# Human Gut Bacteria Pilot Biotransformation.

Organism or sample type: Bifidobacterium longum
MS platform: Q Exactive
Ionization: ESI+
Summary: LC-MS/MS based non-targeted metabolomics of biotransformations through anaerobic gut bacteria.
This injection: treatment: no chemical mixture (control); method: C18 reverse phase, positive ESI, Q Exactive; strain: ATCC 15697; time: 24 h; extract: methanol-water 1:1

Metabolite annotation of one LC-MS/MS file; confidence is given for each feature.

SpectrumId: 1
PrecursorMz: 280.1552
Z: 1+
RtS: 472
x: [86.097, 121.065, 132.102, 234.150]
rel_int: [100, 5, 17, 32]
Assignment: Composition C15H22NO4+; not identified further. Likely class: Carboxylic acids and derivatives. Estimated probability 1.00.
Peak assignments: 86.097 = C5H12N+; 121.065 = C8H9O+; 132.102 = C6H14NO2+; 234.150 = C14H20NO2+ (loss of CH2O2)

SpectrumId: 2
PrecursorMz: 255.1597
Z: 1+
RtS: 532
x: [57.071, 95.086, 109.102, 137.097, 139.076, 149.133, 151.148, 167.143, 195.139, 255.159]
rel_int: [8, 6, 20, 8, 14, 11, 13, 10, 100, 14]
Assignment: Likely formula C14H22O4 ([M+H]+, ion C14H23O4+). Estimated probability 0.91.
Peak assignments: 57.071 = C4H9+; 95.086 = C7H11+; 109.102 = C8H13+; 137.097 = C9H13O+; 139.076 = C8H11O2+; 149.133 = C11H17+; 151.148 = C11H19+; 167.143 = C11H19O+ (loss of C3H4O3); 195.139 = C12H19O2+ (loss of C2H4O2); 255.159 = precursor

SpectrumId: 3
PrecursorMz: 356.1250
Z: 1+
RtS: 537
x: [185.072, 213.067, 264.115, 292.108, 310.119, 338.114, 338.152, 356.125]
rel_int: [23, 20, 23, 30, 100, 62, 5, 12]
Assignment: Likely formula C18H17N3O5 ([M+H]+, ion C18H18N3O5+). Estimated probability 0.99.
Peak assignments: 185.072 = C11H9N2O+; 213.067 = C12H9N2O2+; 264.115 = C16H14N3O+ (loss of C2H4O4); 310.119 = C17H16N3O3+ (loss of CH2O2); 338.114 = C18H16N3O4+ (loss of H2O); 356.125 = precursor

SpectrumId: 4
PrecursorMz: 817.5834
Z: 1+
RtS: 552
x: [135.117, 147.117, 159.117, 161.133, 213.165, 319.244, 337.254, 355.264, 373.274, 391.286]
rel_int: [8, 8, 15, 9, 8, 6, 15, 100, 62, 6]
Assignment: Composition C48H81O10+; not identified further. Likely class: Steroids and steroid derivatives. Estimated probability 1.00.
Peak assignments: 135.117 = C10H15+; 147.117 = C11H15+; 159.117 = C12H15+; 161.133 = C12H17+; 213.165 = C16H21+; 337.254 = C24H33O+; 355.264 = C24H35O2+; 391.286 = C24H39O4+
Possible structures for C24H40O5 [2M+H]+ (probability): Muricholic acid, CC(CCC(=O)O)C1CCC2C3C(O)C(O)C4CC(O)CCC4(C)C3CCC12C, p=30%; 3a,4b,7a-trihydroxy-5b-cholanoic acid, CC(CCC(=O)O)C1CCC2C3C(O)CC4C(O)C(O)CCC4(C)C3CCC12C, p=3%; not listed, p=67%

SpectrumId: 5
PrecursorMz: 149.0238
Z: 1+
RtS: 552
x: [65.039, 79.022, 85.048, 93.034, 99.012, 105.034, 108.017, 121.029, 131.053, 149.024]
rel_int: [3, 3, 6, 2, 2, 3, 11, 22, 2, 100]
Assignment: Composition C8H5O3+; not identified further. Possibly formed in the source. Estimated probability 0.97.
Peak assignments: 65.039 = C5H5+ (loss of C3O3); 93.034 = C6H5O+ (loss of C2O2); 105.034 = C7H5O+ (loss of CO2); 121.029 = C7H5O2+ (loss of CO); 149.024 = precursor
